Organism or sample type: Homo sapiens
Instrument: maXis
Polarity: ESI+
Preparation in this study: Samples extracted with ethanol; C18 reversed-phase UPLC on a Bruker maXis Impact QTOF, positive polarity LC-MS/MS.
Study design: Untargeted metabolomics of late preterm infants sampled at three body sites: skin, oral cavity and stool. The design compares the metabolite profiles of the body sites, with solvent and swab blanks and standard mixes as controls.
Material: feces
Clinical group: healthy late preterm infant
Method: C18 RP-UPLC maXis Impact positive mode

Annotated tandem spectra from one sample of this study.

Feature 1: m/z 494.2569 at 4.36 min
126.022   100% [C2H8NO3S+], 462.268   52%, 337.254   47%, 209.134   45%, 208.064   29% [C7H14NO4S+], 159.117   21% [C12H15+], 333.222   21%, 319.244   19%, 199.148   18% [C15H19+], 351.233   16%, 476.247   15% [C26H38NO5S+ (H2O lost)], 480.278   15%, 355.264   15%, 213.166   14%, 227.143   14% [C16H19O+], 147.117   14% [C11H15+], 157.101   12% [C12H13+], 161.134   12%, 173.132   11% [C13H17+], 133.102   11% [C10H13+], 197.132   10% [C15H17+], 185.134   10%, 489.178   9%, 173.096   9% [C12H13O+], 189.126   9% [C13H17O+], 145.103   9%, 477.255   8%, 177.129   8% [C12H17O+]
-> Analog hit: taurohyocholic acid | CC(CCC(=O)NCCS(=O)(=O)O)C1CCC2C3C(O)C(O)C4CC(O)CCC4(C)C3CCC12C | [M+H-H2O]+ | delta -4.0313 | -H4. Ion formula C26H40NO6S+. Treat the relationship as a lead only.

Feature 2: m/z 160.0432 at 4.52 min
105.035   100% [C4H9OS+ (C2HNO lost)], 95.048   37% [C6H7O+ (H3NOS lost)], 77.038   34% [C6H5+ (H5NO2S lost)], 114.037   25% [C5H8NS+ (CH2O2 lost)], 87.026   10% [C4H7S+ (C2H3NO2 lost)]
-> Ion formula probably C6H10NO2S+.

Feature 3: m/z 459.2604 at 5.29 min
253.143   100% [C14H21O4+], 227.129   57% [C12H19O4+], 133.101   40% [C10H13+], 151.112   35% [C10H15O+], 125.097   27% [C8H13O+], 271.155   22% [C14H23O5+], 109.100   22% [C8H13+], 245.139   18% [C12H21O5+], 423.241   17% [C23H35O7+ (2 H2O lost)], 189.113   16% [C9H17O4+], 254.148   16%, 107.086   13% [C8H11+], 171.103   11% [C9H15O3+], 441.248   10% [C23H37O8+ (H2O lost)], 97.102   9% [C7H13+], 228.133   9%, 149.060   7% [C9H9O2+], 134.107   7%, 457.310   6%, 147.116   6% [C11H15+], 245.074   6%, 83.084   6% [C6H11+], 255.154   5%, 105.032   5%, 149.132   5% [C11H17+], 139.112   5% [C9H15O+], 153.090   5% [C9H13O2+], 95.084   5%
-> Ion formula C23H39O9+; adduct and structure open.
